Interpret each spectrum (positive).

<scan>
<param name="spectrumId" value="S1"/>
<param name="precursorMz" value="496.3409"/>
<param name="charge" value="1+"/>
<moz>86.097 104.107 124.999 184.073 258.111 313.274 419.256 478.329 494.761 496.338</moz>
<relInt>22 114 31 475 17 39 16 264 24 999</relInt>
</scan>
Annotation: Lipid: LPC 16:0 (C24H50NO7P, [M+H]+). The spectrum gives chain length, not branching or attachment site. Eluted at 98 s.
Assigned peaks: 86.097: C5H12N+; 104.107: C5H14NO+; 124.999: C2H6O4P+; 184.073: C5H15NO4P+; 313.274: C19H37O3+; 478.329: C24H49NO6P+; 496.338: C24H51NO7P+ (precursor)

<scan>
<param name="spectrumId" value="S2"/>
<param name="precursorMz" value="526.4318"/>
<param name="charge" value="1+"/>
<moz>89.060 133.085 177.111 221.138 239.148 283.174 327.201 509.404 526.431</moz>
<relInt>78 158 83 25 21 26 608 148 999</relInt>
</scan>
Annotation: C27H60NO8+; most likely C27H56O8 as [M+NH4]+. No structure assigned. Class: Organooxygen compounds. (p = 0.92). Eluted at 118 s.
Assigned peaks: 283.174: C12H27O7+; 327.201: C14H31O8+; 509.404: C27H57O8+; 526.431: C27H60NO8+ (precursor)

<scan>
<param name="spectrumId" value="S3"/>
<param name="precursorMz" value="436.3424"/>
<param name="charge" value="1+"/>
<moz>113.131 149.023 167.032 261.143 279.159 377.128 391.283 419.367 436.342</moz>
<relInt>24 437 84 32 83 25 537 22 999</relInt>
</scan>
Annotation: C26H46NO4+; most likely C26H42O4 as [M+NH4]+. No structure assigned. Class: Benzene and substituted derivatives. (p = 0.94). Eluted at 208 s.
Assigned peaks: 149.023: C8H5O3+; 279.159: C16H23O4+; 391.283: C24H39O4+; 436.342: C26H46NO4+ (precursor)

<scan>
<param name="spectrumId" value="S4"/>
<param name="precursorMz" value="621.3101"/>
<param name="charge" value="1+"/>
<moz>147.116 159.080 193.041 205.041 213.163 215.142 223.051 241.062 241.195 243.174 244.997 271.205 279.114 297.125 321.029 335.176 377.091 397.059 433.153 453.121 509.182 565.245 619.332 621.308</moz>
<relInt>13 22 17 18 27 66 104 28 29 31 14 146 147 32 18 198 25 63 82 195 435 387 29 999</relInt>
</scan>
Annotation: C33H51O7P2+; most likely C33H50O7P2 as [M+H]+. No structure assigned. Class: Benzene and substituted derivatives. (p = 0.96). Eluted at 284 s.
Assigned peaks: 159.080: C11H11O+; 213.163: C16H21+; 215.142: C15H19O+; 241.062: C11H14O4P+; 241.195: C18H25+; 243.174: C17H23O+; 271.205: C19H27O+; 297.125: C15H22O4P+; 377.091: C15H23O7P2+; 397.059: C17H19O7P2+; 433.153: C19H31O7P2+; 453.121: C21H27O7P2+; 509.182: C25H35O7P2+; 565.245: C29H43O7P2+; 621.308: C33H51O7P2+ (precursor)
Structure candidates for C33H50O7P2 [M+H]+, most likely first: CC(C)(C)c1ccc(OP2OCC3(CO2)COP(=O)(Oc2ccc(C(C)(C)C)cc2C(C)(C)C)OC3)c(C(C)(C)C)c1 30%; CC(C)(C)c1ccc(OP2(=O)OCC3(CO2)COP(=O)(c2ccc(C(C)(C)C)cc2C(C)(C)C)OC3)c(C(C)(C)C)c1 (in silico) 4%; none of these 66%

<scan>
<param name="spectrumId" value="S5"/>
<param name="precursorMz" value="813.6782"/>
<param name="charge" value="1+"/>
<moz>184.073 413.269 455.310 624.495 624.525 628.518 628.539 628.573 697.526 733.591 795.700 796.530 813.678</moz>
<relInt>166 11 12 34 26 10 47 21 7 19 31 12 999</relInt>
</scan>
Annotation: [M+H]+ of SM 42:2;O2, C47H93N2O6P (rule-based lipid annotation). Eluted at 309 s.
Assigned peaks: 184.073: C5H15NO4P+; 624.495: C36H69N2O4P+•; 813.678: C47H94N2O6P+ (precursor)

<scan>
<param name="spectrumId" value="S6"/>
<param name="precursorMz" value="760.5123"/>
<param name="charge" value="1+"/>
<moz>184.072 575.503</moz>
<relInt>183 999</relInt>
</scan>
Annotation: Lipid PS 34:2 (C40H74NO10P, [M+H]+); chains and positions are not fixed. (p = 1.00). Eluted at 331 s.
Assigned peaks: 184.072: C5H15NO4P+; 575.503: C37H67O4+

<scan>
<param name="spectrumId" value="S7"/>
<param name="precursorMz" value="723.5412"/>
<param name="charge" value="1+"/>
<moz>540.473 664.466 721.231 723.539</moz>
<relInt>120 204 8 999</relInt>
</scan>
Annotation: C39H77N2NaO6P+; most likely C39H77N2O6P as [M+Na]+. No structure assigned. Class: Sphingolipids. (p = 0.97). Eluted at 333 s.
Assigned peaks: 664.466: C36H68NNaO6P+; 723.539: C39H77N2NaO6P+ (precursor)

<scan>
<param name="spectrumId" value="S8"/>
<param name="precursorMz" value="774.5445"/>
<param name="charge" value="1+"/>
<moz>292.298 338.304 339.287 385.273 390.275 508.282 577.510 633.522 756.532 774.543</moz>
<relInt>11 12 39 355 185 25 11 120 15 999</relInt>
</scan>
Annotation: C45H77NO7P+; most likely C45H76NO7P as [M+H]+. No structure assigned. Class: Glycerophospholipids. (p = 1.00). Eluted at 407 s.
Assigned peaks: 339.287: C21H39O3+; 390.275: C20H41NO4P+; 508.282: C27H43NO6P+; 756.532: C45H75NO6P+; 774.543: C45H77NO7P+ (precursor)

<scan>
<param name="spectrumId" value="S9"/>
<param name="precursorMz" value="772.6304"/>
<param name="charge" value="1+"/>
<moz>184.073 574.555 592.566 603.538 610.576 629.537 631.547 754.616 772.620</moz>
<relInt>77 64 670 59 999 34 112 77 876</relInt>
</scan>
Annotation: C44H86NO9+; most likely C44H85NO9 as [M+H]+. No structure assigned. Class: Sphingolipids. (p = 0.98). Eluted at 421 s.
Assigned peaks: 574.555: C38H72NO2+; 592.566: C38H74NO3+; 610.576: C38H76NO4+; 631.547: C37H75O7+; 754.616: C44H84NO8+; 772.620: C44H86NO9+ (precursor)

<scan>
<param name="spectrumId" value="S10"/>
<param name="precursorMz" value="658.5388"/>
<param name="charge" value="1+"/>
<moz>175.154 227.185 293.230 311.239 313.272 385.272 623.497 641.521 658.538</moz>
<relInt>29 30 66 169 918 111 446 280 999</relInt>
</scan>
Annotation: Fragments are those of a diacylglycerol. Mass fits DG 16:0_22:6, C41H68O5, as [M+NH4]+. Eluted at 451 s.
Assigned peaks: 293.230: C15H33O5+; 311.239: C22H31O+; 313.272: C19H37O3+; 385.272: C25H37O3+; 658.538: C41H72NO5+ (precursor)

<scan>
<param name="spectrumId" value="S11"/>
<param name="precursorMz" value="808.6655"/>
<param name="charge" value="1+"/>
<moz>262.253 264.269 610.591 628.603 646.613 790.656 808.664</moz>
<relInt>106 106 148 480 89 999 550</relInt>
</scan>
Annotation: C48H90NO8+; most likely C48H89NO8 as [M+H]+. No structure assigned. Class: Sphingolipids. (p = 0.99). Eluted at 457 s.
Assigned peaks: 262.253: C18H32N+; 264.269: C18H34N+; 610.591: C42H76NO+; 628.603: C42H78NO2+; 646.613: C42H80NO3+; 790.656: C48H88NO7+; 808.664: C48H90NO8+ (precursor)

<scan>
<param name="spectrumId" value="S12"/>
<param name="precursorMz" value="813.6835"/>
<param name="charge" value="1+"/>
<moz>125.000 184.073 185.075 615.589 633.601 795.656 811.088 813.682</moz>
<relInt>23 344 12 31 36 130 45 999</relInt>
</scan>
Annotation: SM 42:2;O2, C47H93N2O6P, [M+H]+; sphingomyelin by its class-specific fragments. Eluted at 457 s.
Assigned peaks: 125.000: C2H6O4P+; 184.073: C5H15NO4P+; 813.682: C47H94N2O6P+ (precursor)

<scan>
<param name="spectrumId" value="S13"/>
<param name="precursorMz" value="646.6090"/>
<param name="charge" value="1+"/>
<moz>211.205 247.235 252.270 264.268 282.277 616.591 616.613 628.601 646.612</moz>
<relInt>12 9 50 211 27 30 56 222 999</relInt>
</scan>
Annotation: Fragments are those of a ceramide. Mass fits Cer 18:1;O2/24:2, C42H79NO3, as [M+H]+. Eluted at 468 s.
Assigned peaks: 211.205: C14H27O+; 252.270: C17H34N+; 264.268: C18H34N+; 282.277: C18H36NO+; 628.601: C42H78NO2+; 646.612: C42H80NO3+ (precursor)

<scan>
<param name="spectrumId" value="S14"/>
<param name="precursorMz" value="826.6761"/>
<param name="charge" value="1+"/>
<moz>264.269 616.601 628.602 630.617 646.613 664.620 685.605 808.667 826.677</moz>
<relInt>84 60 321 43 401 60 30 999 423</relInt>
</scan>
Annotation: C48H92NO9+; most likely C48H91NO9 as [M+H]+. No structure assigned. (p = 0.99). Eluted at 470 s.
Assigned peaks: 264.269: C18H34N+; 616.601: C41H78NO2+; 628.602: C42H78NO2+; 630.617: C42H80NO2+; 646.613: C42H80NO3+; 664.620: C42H82NO4+; 808.667: C48H90NO8+; 826.677: C48H92NO9+ (precursor)

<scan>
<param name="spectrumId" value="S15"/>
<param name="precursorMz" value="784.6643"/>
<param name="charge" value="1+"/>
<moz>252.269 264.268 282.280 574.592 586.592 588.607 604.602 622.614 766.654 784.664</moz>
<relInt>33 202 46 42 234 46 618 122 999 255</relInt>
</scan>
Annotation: C46H90NO8+; most likely C46H89NO8 as [M+H]+. No structure assigned. Class: Sphingolipids. (p = 1.00). Eluted at 474 s.
Assigned peaks: 264.268: C18H34N+; 282.280: C18H36NO+; 574.592: C39H76NO+; 586.592: C40H76NO+; 588.607: C40H78NO+; 604.602: C40H78NO2+; 622.614: C40H80NO3+; 766.654: C46H88NO7+; 784.664: C46H90NO8+ (precursor)

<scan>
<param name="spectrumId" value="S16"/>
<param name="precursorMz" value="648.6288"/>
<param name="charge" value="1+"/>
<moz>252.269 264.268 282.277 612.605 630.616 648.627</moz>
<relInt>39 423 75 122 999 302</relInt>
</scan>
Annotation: Cer 18:1;O2/24:1, C42H81NO3, [M+H]+; ceramide by its class-specific fragments. Eluted at 476 s.
Assigned peaks: 264.268: C18H34N+; 282.277: C18H36NO+; 612.605: C42H78NO+; 630.616: C42H80NO2+; 648.627: C42H82NO3+ (precursor)

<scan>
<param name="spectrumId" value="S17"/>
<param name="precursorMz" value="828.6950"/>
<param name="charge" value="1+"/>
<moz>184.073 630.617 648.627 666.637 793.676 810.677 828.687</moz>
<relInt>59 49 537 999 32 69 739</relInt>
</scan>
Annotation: C48H94NO9+; most likely C48H93NO9 as [M+H]+. No structure assigned. Class: Sphingolipids. (p = 0.98). Eluted at 483 s.
Assigned peaks: 630.617: C42H80NO2+; 648.627: C42H82NO3+; 666.637: C42H84NO4+; 810.677: C48H92NO8+; 828.687: C48H94NO9+ (precursor)

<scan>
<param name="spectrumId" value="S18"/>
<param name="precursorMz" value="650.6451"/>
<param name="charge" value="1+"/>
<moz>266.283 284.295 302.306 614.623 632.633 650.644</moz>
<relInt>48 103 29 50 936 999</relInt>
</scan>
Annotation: The ion is C42H84NO3+. Class: Sphingolipids. (p = 0.99). Eluted at 486 s.
Assigned peaks: 266.283: C18H36N+; 284.295: C18H38NO+; 614.623: C42H80NO+; 632.633: C42H82NO2+; 650.644: C42H84NO3+ (precursor)

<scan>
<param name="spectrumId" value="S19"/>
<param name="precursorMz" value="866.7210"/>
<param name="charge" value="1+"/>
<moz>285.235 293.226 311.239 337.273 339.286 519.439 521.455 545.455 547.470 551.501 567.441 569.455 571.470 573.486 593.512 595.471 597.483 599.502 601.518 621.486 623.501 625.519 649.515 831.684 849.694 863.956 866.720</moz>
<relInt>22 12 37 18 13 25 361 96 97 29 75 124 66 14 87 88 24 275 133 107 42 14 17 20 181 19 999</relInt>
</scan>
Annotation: Lipid: TG 52:7 (C55H92O6, [M+NH4]+). Eluted at 585 s.
Assigned peaks: 311.239: C22H31O+; 337.273: C21H37O3+; 519.439: C33H59O4+; 521.455: C33H61O4+; 545.455: C35H61O4+; 547.470: C35H63O4+; 551.501: C35H67O4+; 567.441: C37H59O4+; 569.455: C37H61O4+; 571.470: C37H63O4+; 593.512: C37H69O5+; 595.471: C39H63O4+; 597.483: C39H65O4+; 599.502: C39H67O4+; 601.518: C39H69O4+; 621.486: C41H65O4+; 623.501: C41H67O4+; 625.519: C41H69O4+; 649.515: C43H69O4+; 831.684: C55H91O5+; 849.694: C55H93O6+; 866.720: C55H96NO6+ (precursor)

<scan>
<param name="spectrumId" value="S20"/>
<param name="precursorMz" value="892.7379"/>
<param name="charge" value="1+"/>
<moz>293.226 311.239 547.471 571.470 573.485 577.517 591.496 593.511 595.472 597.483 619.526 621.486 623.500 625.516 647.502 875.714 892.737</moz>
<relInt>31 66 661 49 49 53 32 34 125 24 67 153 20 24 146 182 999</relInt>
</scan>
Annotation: Lipid: TG 54:8 (C57H94O6, [M+NH4]+). Only the total of carbons and double bonds is known. Eluted at 591 s.
Assigned peaks: 293.226: C22H29+; 547.471: C35H63O4+; 571.470: C37H63O4+; 573.485: C37H65O4+; 577.517: C37H69O4+; 591.496: C37H67O5+; 593.511: C37H69O5+; 595.472: C39H63O4+; 619.526: C39H71O5+; 621.486: C41H65O4+; 647.502: C43H67O4+; 875.714: C57H95O6+; 892.737: C57H98NO6+ (precursor)

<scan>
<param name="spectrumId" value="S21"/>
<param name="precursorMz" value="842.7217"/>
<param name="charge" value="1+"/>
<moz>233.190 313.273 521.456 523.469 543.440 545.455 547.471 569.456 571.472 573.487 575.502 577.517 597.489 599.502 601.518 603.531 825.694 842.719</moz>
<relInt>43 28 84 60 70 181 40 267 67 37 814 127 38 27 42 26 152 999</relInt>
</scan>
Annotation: [M+NH4]+ of TG 50:5, C53H92O6 (rule-based lipid annotation). Eluted at 595 s.
Assigned peaks: 233.190: C16H25O+; 521.456: C33H61O4+; 523.469: C33H63O4+; 543.440: C35H59O4+; 545.455: C35H61O4+; 547.471: C35H63O4+; 569.456: C37H61O4+; 571.472: C37H63O4+; 573.487: C37H65O4+; 575.502: C37H67O4+; 577.517: C37H69O4+; 597.489: C39H65O4+; 601.518: C39H69O4+; 825.694: C53H93O6+; 842.719: C53H96NO6+ (precursor)

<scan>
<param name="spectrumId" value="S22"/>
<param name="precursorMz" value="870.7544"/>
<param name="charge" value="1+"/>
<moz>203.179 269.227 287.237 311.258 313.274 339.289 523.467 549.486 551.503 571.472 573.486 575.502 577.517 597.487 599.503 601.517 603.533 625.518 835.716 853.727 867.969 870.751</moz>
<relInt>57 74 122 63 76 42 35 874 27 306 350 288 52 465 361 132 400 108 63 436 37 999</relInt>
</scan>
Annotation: Level 3: TG 52:5 | C55H96O6 | [M+NH4]+. Eluted at 608 s.
Assigned peaks: 203.179: C15H23+; 269.227: C20H29+; 287.237: C20H31O+; 311.258: C19H35O3+; 313.274: C19H37O3+; 339.289: C21H39O3+; 549.486: C35H65O4+; 571.472: C37H63O4+; 573.486: C37H65O4+; 575.502: C37H67O4+; 577.517: C37H69O4+; 597.487: C39H65O4+; 599.503: C39H67O4+; 601.517: C39H69O4+; 603.533: C39H71O4+; 625.518: C41H69O4+; 835.716: C55H95O5+; 853.727: C55H97O6+; 870.751: C55H100NO6+ (precursor)

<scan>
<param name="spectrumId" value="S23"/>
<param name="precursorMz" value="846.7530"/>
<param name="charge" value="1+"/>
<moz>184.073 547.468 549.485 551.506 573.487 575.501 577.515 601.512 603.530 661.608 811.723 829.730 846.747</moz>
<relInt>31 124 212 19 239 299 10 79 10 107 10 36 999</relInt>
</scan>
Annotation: triacylglycerol; TG 50:3; C53H96O6; [M+NH4]+. Eluted at 645 s.
Assigned peaks: 547.468: C35H63O4+; 549.485: C35H65O4+; 551.506: C35H67O4+; 573.487: C37H65O4+; 575.501: C37H67O4+; 661.608: C43H81O4+; 829.730: C53H97O6+; 846.747: C53H100NO6+ (precursor)

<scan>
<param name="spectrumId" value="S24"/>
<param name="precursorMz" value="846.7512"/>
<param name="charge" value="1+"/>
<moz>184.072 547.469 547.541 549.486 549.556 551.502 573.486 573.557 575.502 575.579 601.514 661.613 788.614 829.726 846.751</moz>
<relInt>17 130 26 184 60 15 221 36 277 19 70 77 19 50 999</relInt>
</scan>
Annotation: Level 3: TG 50:3 | C53H96O6 | [M+NH4]+. Eluted at 677 s.
Assigned peaks: 547.469: C35H63O4+; 547.541: C37H71O2+; 549.486: C35H65O4+; 549.556: C37H73O2+; 551.502: C35H67O4+; 573.486: C37H65O4+; 573.557: C39H73O2+; 575.502: C37H67O4+; 575.579: C39H75O2+; 661.613: C43H81O4+; 829.726: C53H97O6+; 846.751: C53H100NO6+ (precursor)

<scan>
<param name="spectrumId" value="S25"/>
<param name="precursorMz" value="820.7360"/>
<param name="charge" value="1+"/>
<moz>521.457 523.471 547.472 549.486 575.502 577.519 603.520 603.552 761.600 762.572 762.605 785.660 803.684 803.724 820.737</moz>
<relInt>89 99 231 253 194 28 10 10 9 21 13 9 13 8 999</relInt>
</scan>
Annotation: triacylglycerol; TG 48:2; C51H94O6; [M+NH4]+. Eluted at 691 s.
Assigned peaks: 521.457: C33H61O4+; 523.471: C33H63O4+; 547.472: C35H63O4+; 549.486: C35H65O4+; 575.502: C37H67O4+; 577.519: C37H69O4+; 603.552: C36H75O6+; 820.737: C51H98NO6+ (precursor)

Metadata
Organism: Mus musculus
Strain: C57BL/6
Material: sciatic nerve
Treatment: high-fat diet
Time: 16 weeks of age
Dataset: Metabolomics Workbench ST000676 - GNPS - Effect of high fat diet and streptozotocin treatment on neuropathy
